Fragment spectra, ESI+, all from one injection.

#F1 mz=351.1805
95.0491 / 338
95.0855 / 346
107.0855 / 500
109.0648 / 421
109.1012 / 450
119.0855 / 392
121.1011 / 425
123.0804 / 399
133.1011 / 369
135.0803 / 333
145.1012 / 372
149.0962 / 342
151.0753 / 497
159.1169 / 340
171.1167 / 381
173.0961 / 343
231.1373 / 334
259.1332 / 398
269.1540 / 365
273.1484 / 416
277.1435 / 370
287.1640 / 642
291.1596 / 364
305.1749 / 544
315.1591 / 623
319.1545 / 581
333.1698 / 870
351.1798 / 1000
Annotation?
Likely formula C19H26O6 ([M+H]+, ion C19H27O6+). Eluted at 414 s.
Annotated peaks: 95.0491: C6H7O+ | 95.0855: C7H11+ | 107.0855: C8H11+ | 109.0648: C7H9O+ | 109.1012: C8H13+ | 119.0855: C9H11+ | 121.1011: C9H13+ | 123.0804: C8H11O+ | 133.1011: C10H13+ | 135.0803: C9H11O+ | 145.1012: C11H13+ | 149.0962: C10H13O+ | 151.0753: C9H11O2+ | 159.1169: C12H15+ loss of C7H12O6 | 171.1167: C13H15+ loss of C6H12O6 | 173.0961: C12H13O+ loss of C7H14O5 | 231.1373: C15H19O2+ loss of C4H8O4 | 259.1332: C16H19O3+ loss of C3H8O3 | 269.1540: C18H21O2+ loss of CH6O4 | 273.1484: C17H21O3+ loss of C2H6O3 | 277.1435: C16H21O4+ loss of C3H6O2 | 287.1640: C18H23O3+ loss of CH2O2 + H2O | 291.1596: C17H23O4+ loss of C2H4O2 | 305.1749: C18H25O4+ loss of CH2O2 | 315.1591: C19H23O4+ loss of 2 H2O | 319.1545: C18H23O5+ loss of CH4O | 333.1698: C19H25O5+ loss of H2O | 351.1798: C19H27O6+ precursor

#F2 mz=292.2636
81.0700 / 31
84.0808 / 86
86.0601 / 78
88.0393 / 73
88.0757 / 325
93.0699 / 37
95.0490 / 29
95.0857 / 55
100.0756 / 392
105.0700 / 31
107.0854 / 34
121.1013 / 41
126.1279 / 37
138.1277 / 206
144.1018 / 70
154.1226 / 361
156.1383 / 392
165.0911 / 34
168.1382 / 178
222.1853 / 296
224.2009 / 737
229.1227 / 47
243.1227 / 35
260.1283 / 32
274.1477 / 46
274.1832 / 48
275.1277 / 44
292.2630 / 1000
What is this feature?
The ion is C19H34NO+. Eluted at 415 s.
Annotated peaks: 81.0700: C6H9+ | 84.0808: C5H10N+ | 86.0601: C4H8NO+ | 88.0757: C4H10NO+ | 93.0699: C7H9+ loss of C12H25NO | 95.0857: C7H11+ loss of C12H23NO | 100.0756: C5H10NO+ loss of C14H24 | 105.0700: C8H9+ loss of C11H25NO | 107.0854: C8H11+ loss of C11H23NO | 121.1013: C9H13+ loss of C10H21NO | 126.1279: C8H16N+ loss of C11H18O | 138.1277: C9H16N+ loss of C10H18O | 154.1226: C9H16NO+ loss of C10H18 | 156.1383: C9H18NO+ loss of C10H16 | 168.1382: C10H18NO+ loss of C9H16 | 222.1853: C14H24NO+ loss of C5H10 | 224.2009: C14H26NO+ loss of C5H8 | 292.2630: C19H34NO+ precursor

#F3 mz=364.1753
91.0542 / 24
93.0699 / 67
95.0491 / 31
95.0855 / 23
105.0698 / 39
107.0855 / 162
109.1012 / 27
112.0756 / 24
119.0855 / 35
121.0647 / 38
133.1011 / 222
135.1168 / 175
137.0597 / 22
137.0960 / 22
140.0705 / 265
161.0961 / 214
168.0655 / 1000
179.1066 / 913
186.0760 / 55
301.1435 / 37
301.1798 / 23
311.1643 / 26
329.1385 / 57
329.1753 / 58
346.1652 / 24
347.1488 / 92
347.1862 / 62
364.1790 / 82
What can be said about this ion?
The ion is C19H26NO6+. Eluted at 423 s.
Annotated peaks: 93.0699: C7H9+ | 107.0855: C8H11+ | 133.1011: C10H13+ | 135.1168: C10H15+ | 161.0961: C11H13O+ | 168.0655: C8H10NO3+ loss of C11H16O3 | 179.1066: C11H15O2+ loss of C8H11NO4 | 186.0760: C8H12NO4+ loss of C11H14O2 | 329.1385: C19H21O5+ loss of H2O + NH3 | 347.1488: C19H23O6+ loss of NH3 | 364.1790: C19H26NO6+ precursor

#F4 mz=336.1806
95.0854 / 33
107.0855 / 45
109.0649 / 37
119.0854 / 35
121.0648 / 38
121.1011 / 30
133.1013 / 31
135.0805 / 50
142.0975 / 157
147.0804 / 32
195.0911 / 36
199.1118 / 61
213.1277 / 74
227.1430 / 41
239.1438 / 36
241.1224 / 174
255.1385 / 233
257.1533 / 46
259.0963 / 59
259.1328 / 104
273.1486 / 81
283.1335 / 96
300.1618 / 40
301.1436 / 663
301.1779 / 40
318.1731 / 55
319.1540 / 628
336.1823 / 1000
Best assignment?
Likely formula C18H22O5 ([M+NH4]+, ion C18H26NO5+). Eluted at 423 s.
Annotated peaks: 95.0854: C7H11+ | 107.0855: C8H11+ | 109.0649: C7H9O+ | 119.0854: C9H11+ | 121.0648: C8H9O+ | 121.1011: C9H13+ | 133.1013: C10H13+ | 135.0805: C9H11O+ | 147.0804: C10H11O+ loss of C8H15NO4 | 199.1118: C14H15O+ loss of C4H11NO4 | 213.1277: C15H17O+ loss of C3H9NO4 | 227.1430: C16H19O+ loss of C2H7NO4 | 239.1438: C17H19O+ loss of CH7NO4 | 241.1224: C16H17O2+ loss of C2H9NO3 | 255.1385: C17H19O2+ loss of CH7NO3 | 257.1533: C17H21O2+ loss of CH5NO3 | 259.0963: C15H15O4+ loss of C3H11NO | 259.1328: C16H19O3+ loss of C2H7NO2 | 273.1486: C17H21O3+ loss of CH5NO2 | 283.1335: C18H19O3+ loss of 2 H2O + NH3 | 301.1436: C18H21O4+ loss of H2O + NH3 | 319.1540: C18H23O5+ loss of NH3 | 336.1823: C18H26NO5+ precursor

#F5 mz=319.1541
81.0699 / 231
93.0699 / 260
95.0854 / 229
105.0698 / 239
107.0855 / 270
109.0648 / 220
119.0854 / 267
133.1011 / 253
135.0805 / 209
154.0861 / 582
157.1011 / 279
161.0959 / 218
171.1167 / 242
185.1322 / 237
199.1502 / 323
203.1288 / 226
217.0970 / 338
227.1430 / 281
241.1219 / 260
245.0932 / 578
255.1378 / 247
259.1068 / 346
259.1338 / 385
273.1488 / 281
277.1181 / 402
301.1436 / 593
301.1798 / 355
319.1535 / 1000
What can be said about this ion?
The ion is C18H23O5+. Eluted at 424 s.
Annotated peaks: 81.0699: C6H9+ | 93.0699: C7H9+ | 95.0854: C7H11+ | 105.0698: C8H9+ | 107.0855: C8H11+ | 109.0648: C7H9O+ | 119.0854: C9H11+ | 133.1011: C10H13+ loss of C8H10O5 | 135.0805: C9H11O+ loss of C9H12O4 | 157.1011: C12H13+ loss of C6H10O5 | 161.0959: C11H13O+ loss of C7H10O4 | 171.1167: C13H15+ loss of C5H8O5 | 185.1322: C14H17+ loss of C4H6O5 | 227.1430: C16H19O+ loss of C2H4O4 | 241.1219: C16H17O2+ loss of C2H6O3 | 255.1378: C17H19O2+ loss of CH2O2 + H2O | 259.1338: C16H19O3+ loss of C2H4O2 | 273.1488: C17H21O3+ loss of CH2O2 | 301.1436: C18H21O4+ loss of H2O | 319.1535: C18H23O5+ precursor

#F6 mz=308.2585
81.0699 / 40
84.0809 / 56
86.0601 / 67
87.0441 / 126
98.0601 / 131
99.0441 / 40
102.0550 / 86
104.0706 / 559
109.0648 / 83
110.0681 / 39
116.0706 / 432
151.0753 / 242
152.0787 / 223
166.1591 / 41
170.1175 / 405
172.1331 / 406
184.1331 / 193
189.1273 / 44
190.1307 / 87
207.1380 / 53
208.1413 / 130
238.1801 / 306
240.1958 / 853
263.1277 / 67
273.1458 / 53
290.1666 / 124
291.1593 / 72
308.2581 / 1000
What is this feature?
The ion is C19H34NO2+. Eluted at 425 s.
Annotated peaks: 81.0699: C6H9+ | 84.0809: C5H10N+ | 86.0601: C4H8NO+ | 87.0441: C4H7O2+ | 98.0601: C5H8NO+ | 99.0441: C5H7O2+ | 102.0550: C4H8NO2+ | 104.0706: C4H10NO2+ | 109.0648: C7H9O+ loss of C12H25NO | 116.0706: C5H10NO2+ loss of C14H24 | 151.0753: C9H11O2+ loss of C10H23N | 166.1591: C11H20N+ loss of C8H14O2 | 170.1175: C9H16NO2+ loss of C10H18 | 172.1331: C9H18NO2+ loss of C10H16 | 184.1331: C10H18NO2+ loss of C9H16 | 207.1380: C13H19O2+ loss of C6H15N | 238.1801: C14H24NO2+ loss of C5H10 | 240.1958: C14H26NO2+ loss of C5H8 | 308.2581: C19H34NO2+ precursor

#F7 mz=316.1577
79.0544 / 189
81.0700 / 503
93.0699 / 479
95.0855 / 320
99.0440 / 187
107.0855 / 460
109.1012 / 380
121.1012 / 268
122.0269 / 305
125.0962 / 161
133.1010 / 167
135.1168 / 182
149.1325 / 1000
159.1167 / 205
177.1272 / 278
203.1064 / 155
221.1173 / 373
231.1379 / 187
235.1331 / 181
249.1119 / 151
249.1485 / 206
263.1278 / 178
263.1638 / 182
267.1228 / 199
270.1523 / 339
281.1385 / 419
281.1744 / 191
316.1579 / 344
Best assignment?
The ion is C15H26NO4S+. Eluted at 431 s.
Annotated peaks: 79.0544: C6H7+ | 81.0700: C6H9+ | 93.0699: C7H9+ | 95.0855: C7H11+ | 99.0440: C5H7O2+ | 107.0855: C8H11+ | 109.1012: C8H13+ | 121.1012: C9H13+ loss of C6H13NO4S | 122.0269: C3H8NO2S+ loss of C12H18O2 | 125.0962: C8H13O+ loss of C7H13NO3S | 133.1010: C10H13+ loss of C5H13NO4S | 135.1168: C10H15+ loss of C5H11NO4S | 149.1325: C11H17+ loss of C4H9NO4S | 159.1167: C12H15+ loss of C3H11NO4S | 177.1272: C12H17O+ loss of C3H9NO3S | 203.1064: C13H15O2+ loss of C2H11NO2S | 221.1173: C13H17O3+ loss of C2H9NOS | 231.1379: C15H19O2+ loss of H7NO2S | 235.1331: C14H19O3+ loss of CH7NOS | 249.1485: C15H21O3+ loss of H5NOS | 270.1523: C14H24NO2S+ loss of CH2O2 | 316.1579: C15H26NO4S+ precursor

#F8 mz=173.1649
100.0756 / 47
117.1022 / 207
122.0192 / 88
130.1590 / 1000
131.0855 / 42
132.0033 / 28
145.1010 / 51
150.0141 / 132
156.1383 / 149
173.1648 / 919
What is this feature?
Likely formula C9H20N2O ([M+H]+, ion C9H21N2O+). Eluted at 434 s.
Annotated peaks: 100.0756: C5H10NO+ loss of C4H11N | 117.1022: C5H13N2O+ loss of C4H8 | 130.1590: C8H20N+ loss of HNCO | 156.1383: C9H18NO+ loss of NH3 | 173.1648: C9H21N2O+ precursor
Chance of each structure for C9H20N2O [M+H]+: 1,1-dibutylurea, CCCCN(CCCC)C(N)=O: 0.37 | something else: 0.63

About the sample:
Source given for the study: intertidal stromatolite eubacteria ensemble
Acquired on: Q Exactive
Method: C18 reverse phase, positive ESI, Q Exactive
Site: S9
Material: pool water (dissolved organic matter)
Setting: marine water
Data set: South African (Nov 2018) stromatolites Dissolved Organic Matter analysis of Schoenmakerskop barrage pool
